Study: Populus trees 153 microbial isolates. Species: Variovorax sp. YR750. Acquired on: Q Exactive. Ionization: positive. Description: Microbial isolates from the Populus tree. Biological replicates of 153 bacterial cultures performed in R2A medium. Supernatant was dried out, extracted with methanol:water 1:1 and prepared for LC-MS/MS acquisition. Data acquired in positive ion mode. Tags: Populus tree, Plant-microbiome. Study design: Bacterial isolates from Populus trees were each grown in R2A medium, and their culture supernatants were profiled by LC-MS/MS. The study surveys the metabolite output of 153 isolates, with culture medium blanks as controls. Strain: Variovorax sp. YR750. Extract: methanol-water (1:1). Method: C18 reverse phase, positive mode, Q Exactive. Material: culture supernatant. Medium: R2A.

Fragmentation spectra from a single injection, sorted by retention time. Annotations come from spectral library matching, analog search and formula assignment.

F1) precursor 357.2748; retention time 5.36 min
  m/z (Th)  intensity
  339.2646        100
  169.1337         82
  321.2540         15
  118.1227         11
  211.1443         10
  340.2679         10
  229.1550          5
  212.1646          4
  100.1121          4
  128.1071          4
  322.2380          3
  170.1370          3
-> Ion C19H37N2O4+, likely [M+H]+ of C19H36N2O4; structure open. Likely class: Carboxylic acids and derivatives. Estimated probability 0.88.
Peaks:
118.1227 C6H16NO+
169.1337 C9H17N2O+ (loss of C10H20O3)
211.1443 C11H19N2O2+ (loss of C8H18O2)
229.1550 C11H21N2O3+ (loss of C8H16O)
321.2540 C19H33N2O2+ (loss of 2 H2O)
339.2646 C19H35N2O3+ (loss of H2O)

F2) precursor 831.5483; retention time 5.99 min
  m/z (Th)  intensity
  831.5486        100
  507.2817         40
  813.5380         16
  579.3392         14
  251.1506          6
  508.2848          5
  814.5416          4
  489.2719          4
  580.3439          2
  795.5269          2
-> No annotation.

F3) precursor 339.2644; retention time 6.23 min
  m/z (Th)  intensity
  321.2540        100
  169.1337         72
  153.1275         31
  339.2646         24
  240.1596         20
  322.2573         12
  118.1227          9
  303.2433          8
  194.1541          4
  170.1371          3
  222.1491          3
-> Ion formula C19H35N2O3+; adduct and structure open. Estimated probability 1.00.
Peaks:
118.1227 C6H16NO+
153.1275 C10H17O+ (loss of C9H18N2O2)
169.1337 C9H17N2O+ (loss of C10H18O2)
240.1596 C13H22NO3+ (loss of C6H13N)
303.2433 C19H31N2O+ (loss of 2 H2O)
321.2540 C19H33N2O2+ (loss of H2O)
339.2646 precursor

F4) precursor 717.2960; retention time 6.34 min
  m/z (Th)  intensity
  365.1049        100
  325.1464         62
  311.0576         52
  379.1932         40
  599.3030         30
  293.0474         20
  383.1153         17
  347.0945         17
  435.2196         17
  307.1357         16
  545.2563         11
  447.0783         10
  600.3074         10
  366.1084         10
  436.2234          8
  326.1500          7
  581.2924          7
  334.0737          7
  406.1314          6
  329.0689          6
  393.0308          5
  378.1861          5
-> Unassigned.

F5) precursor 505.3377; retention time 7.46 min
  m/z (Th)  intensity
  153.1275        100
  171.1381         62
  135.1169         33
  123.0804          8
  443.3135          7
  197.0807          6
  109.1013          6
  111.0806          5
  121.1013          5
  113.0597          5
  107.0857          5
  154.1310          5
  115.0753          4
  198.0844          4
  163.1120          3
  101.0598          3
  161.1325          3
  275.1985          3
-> Formula C26H48O9, ion [M+H]+. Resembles Rha-C10-C10 (CCCCCCCC(CC(=O)O)OC(=O)CC(CCCCCCC)OC1OC(C)C(O)C(O)C1O) but not peak for peak; possibly an isomer.
Peaks:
101.0598 C5H9O2+
107.0857 C8H11+
109.1013 C8H13+
111.0806 C7H11O+
115.0753 C6H11O2+
135.1169 C10H15+
153.1275 C10H17O+
171.1381 C10H19O2+

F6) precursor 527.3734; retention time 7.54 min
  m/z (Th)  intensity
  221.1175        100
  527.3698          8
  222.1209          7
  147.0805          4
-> Unknown.

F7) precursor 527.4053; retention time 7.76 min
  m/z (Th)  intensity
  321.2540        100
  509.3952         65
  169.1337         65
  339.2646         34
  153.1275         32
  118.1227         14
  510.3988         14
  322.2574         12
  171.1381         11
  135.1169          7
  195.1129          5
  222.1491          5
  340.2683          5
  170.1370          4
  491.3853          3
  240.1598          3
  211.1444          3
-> Ion C29H55N2O6+, likely [M+H]+ of C29H54N2O6; structure open. Estimated probability 0.84.
Peaks:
118.1227 C6H16NO+
135.1169 C10H15+
153.1275 C10H17O+
169.1337 C9H17N2O+
195.1129 C10H15N2O2+
222.1491 C13H20NO2+
321.2540 C19H33N2O2+
339.2646 C19H35N2O3+ (loss of C10H20O3)
509.3952 C29H53N2O5+ (loss of H2O)

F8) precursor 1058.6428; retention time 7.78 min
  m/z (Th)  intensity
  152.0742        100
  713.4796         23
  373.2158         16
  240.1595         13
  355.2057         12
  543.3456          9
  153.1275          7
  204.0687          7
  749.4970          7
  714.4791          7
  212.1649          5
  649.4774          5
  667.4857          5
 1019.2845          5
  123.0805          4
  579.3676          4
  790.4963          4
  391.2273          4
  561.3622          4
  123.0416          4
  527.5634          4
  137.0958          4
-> No annotation.

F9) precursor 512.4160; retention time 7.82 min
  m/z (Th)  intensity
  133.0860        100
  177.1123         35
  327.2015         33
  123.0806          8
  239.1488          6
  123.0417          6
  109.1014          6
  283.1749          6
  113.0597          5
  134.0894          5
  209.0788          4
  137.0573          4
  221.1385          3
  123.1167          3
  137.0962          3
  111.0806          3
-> Ion C26H58NO8+, likely [M+NH4]+ of C26H54O8; structure open. Likely class: Organooxygen compounds. Estimated probability 0.94.
Chance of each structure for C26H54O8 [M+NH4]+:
Dodecylheptaglycol, CCCCCCCCCCCCOCCOCCOCCOCCOCCOCCOCCO, p=0.38
CCCCCCCCCCC(C)OCCOCCOCCOCCOCCOCCOCCO (in silico), p=0.04
CCCCCCCC(CCCC)OCCOCCOCCOCCOCCOCCOCCO, p=0.04
not listed, p=0.54
Peaks:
109.1014 C8H13+
113.0597 C6H9O2+
123.0806 C8H11O+
133.0860 C6H13O3+
177.1123 C8H17O4+
239.1488 C10H23O6+
283.1749 C12H27O7+
327.2015 C14H31O8+ (loss of C12H27N)

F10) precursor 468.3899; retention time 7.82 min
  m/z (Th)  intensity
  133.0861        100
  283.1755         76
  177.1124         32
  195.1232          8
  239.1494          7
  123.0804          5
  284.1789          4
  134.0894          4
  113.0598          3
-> Ion C24H54NO7+, likely [M+NH4]+ of C24H50O7; structure open. Estimated probability 0.96.
Chance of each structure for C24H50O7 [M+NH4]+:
Hexaethylene glycol monododecyl ether, CCCCCCCCCCCCOCCOCCOCCOCCOCCOCCO, p=0.30
CCCCCCCCCCC(C)OCCOCCOCCOCCOCCOCCO (in silico), p=0.07
CC(C)CC(C)CC(CC(C)C)OCCOCCOCCOCCOCCOCCO, p=0.07
not listed, p=0.56
Peaks:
123.0804 C8H11O+
195.1232 C8H19O5+
239.1494 C10H23O6+
283.1755 C12H27O7+ (loss of C12H27N)

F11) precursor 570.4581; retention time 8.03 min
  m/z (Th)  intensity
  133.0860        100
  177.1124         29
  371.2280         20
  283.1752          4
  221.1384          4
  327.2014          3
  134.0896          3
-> Ion C29H64NO9+, likely [M+NH4]+ of C29H60O9; structure open. Likely class: Organooxygen compounds. Estimated probability 0.92.
Chance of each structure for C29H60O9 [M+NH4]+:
CCCCCCCCCCCC(C)OCCOCCOCCOCCOCCOCCOCCOCCO, p=0.27
CCCCCCCCCCCCCOCCOCCOCCOCCOCCOCCOCCOCCO, p=0.18
not listed, p=0.55
Peaks:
133.0860 C6H13O3+
177.1124 C8H17O4+
371.2280 C16H35O9+ (loss of C13H29N)

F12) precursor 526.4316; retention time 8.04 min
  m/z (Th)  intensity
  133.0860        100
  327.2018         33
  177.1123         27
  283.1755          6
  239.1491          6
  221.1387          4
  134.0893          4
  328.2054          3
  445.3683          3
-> Ion C27H60NO8+, likely [M+NH4]+ of C27H56O8; structure open. Estimated probability 0.98.
Chance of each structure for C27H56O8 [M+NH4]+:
CCCCCCCCCCCCCOCCOCCOCCOCCOCCOCCOCCO, p=0.17
CCCCCCCCCCCC(C)OCCOCCOCCOCCOCCOCCOCCO (in silico), p=0.09
not listed, p=0.74
Peaks:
239.1491 C10H23O6+
283.1755 C12H27O7+
327.2018 C14H31O8+ (loss of C13H29N)

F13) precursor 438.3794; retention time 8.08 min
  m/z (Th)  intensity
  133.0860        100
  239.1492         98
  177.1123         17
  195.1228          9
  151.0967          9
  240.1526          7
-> Ion C23H52NO6+, likely [M+NH4]+ of C23H48O6; structure open. Likely class: Organooxygen compounds. Estimated probability 0.92.
Chance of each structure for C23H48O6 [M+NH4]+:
2-[2-[2-[2-(2-tridecoxyethoxy)ethoxy]ethoxy]ethoxy]ethanol, CCCCCCCCCCCCCOCCOCCOCCOCCOCCO, p=0.13
CCCCCCCCCCCC(C)OCCOCCOCCOCCOCCO (in silico), p=0.12
not listed, p=0.75
Peaks:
151.0967 C6H15O4+
195.1228 C8H19O5+
239.1492 C10H23O6+ (loss of C13H29N)

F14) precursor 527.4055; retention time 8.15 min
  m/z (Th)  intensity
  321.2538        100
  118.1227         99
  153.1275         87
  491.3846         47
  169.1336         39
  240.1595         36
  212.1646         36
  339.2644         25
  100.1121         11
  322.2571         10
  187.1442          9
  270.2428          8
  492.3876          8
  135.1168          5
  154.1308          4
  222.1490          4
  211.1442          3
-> Ion C29H55N2O6+, likely [M+H]+ of C29H54N2O6; structure open. Estimated probability 0.98.
Peaks:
100.1121 C6H14N+
118.1227 C6H16NO+
135.1168 C10H15+
153.1275 C10H17O+
169.1336 C9H17N2O+
187.1442 C9H19N2O2+
212.1646 C12H22NO2+
240.1595 C13H22NO3+
270.2428 C16H32NO2+
321.2538 C19H33N2O2+
339.2644 C19H35N2O3+ (loss of C10H20O3)
491.3846 C29H51N2O4+ (loss of 2 H2O)

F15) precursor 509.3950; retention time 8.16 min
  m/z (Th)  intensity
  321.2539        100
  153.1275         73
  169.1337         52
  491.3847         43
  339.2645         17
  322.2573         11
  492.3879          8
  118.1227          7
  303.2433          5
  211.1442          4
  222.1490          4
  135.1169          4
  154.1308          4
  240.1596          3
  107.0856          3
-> Ion formula C29H53N2O5+; adduct and structure open. Estimated probability 0.96.
Peaks:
118.1227 C6H16NO+
153.1275 C10H17O+
169.1337 C9H17N2O+
211.1442 C11H19N2O2+
222.1490 C13H20NO2+
303.2433 C19H31N2O+
321.2539 C19H33N2O2+ (loss of C10H20O3)
339.2645 C19H35N2O3+ (loss of C10H18O2)
491.3847 C29H51N2O4+ (loss of H2O)

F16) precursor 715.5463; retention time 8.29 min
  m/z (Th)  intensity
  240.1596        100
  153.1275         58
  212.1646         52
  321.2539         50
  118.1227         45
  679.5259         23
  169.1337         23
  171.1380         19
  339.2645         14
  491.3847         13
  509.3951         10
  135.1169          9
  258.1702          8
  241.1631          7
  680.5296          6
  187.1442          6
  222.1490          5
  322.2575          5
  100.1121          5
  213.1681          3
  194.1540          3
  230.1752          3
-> Ion C39H75N2O9+, likely [M+H]+ of C39H74N2O9; structure open. Estimated probability 0.90.
Peaks:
100.1121 C6H14N+
118.1227 C6H16NO+
135.1169 C10H15+
153.1275 C10H17O+
169.1337 C9H17N2O+
171.1380 C10H19O2+
187.1442 C9H19N2O2+
212.1646 C12H22NO2+
222.1490 C13H20NO2+
240.1596 C13H22NO3+
258.1702 C13H24NO4+
321.2539 C19H33N2O2+
339.2645 C19H35N2O3+
509.3951 C29H53N2O5+
679.5259 C39H71N2O7+ (loss of 2 H2O)

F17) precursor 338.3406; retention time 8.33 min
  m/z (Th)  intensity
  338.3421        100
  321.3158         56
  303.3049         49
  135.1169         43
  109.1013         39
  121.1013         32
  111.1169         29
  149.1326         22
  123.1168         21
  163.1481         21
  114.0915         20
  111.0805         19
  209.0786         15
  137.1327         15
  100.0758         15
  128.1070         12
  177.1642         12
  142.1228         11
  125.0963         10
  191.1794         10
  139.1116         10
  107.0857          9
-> Tentative: FA 22:1 amide (C22H43NO, [M+H]+).
Peaks:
109.1013 C8H13+
111.1169 C8H15+
114.0915 C6H12NO+
121.1013 C9H13+
123.1168 C9H15+
128.1070 C7H14NO+
135.1169 C10H15+
137.1327 C10H17+
139.1116 C9H15O+ (loss of C13H29N)
142.1228 C8H16NO+ (loss of C14H28)
149.1326 C11H17+ (loss of C11H27NO)
163.1481 C12H19+ (loss of C10H25NO)
177.1642 C13H21+ (loss of C9H23NO)
303.3049 C22H39+ (loss of H2O + NH3)
321.3158 C22H41O+ (loss of NH3)
338.3421 precursor

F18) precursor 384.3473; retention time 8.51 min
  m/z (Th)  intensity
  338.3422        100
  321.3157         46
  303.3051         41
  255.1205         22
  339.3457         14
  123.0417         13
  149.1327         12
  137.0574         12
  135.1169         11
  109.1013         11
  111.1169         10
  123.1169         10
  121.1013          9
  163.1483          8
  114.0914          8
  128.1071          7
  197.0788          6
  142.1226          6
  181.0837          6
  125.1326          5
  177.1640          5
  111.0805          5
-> Ion C23H46NO3+, likely [M+H]+ of C23H45NO3; structure open. Estimated probability 0.98.
Peaks:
109.1013 C8H13+
111.0805 C7H11O+
111.1169 C8H15+
114.0914 C6H12NO+
121.1013 C9H13+
123.1169 C9H15+
125.1326 C9H17+
128.1071 C7H14NO+
135.1169 C10H15+
142.1226 C8H16NO+
149.1327 C11H17+
163.1483 C12H19+
177.1640 C13H21+
303.3051 C22H39+ (loss of CH7NO3)
321.3157 C22H41O+ (loss of CH5NO2)
338.3422 C22H44NO+ (loss of CH2O2)

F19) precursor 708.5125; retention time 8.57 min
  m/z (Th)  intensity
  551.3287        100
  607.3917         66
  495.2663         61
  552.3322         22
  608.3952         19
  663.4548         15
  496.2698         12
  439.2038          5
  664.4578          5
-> No annotation.

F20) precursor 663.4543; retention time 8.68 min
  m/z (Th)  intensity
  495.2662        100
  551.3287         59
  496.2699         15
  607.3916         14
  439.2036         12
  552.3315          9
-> C42H63O4P, seen as [M+H]+. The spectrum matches Tris(2,4-di-tert-butylphenyl)phosphate, CC(C)(C)c1ccc(OP(=O)(Oc2ccc(C(C)(C)C)cc2C(C)(C)C)Oc2ccc(C(C)(C)C)cc2C(C)(C)C)c(C(C)(C)C)c1 (MSI level 2). No standard was run, so an isomer is possible.
Peaks:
439.2036 C26H32O4P+
495.2662 C30H40O4P+ (loss of C12H24)
551.3287 C34H48O4P+ (loss of C8H16)
607.3916 C38H56O4P+ (loss of C4H8)
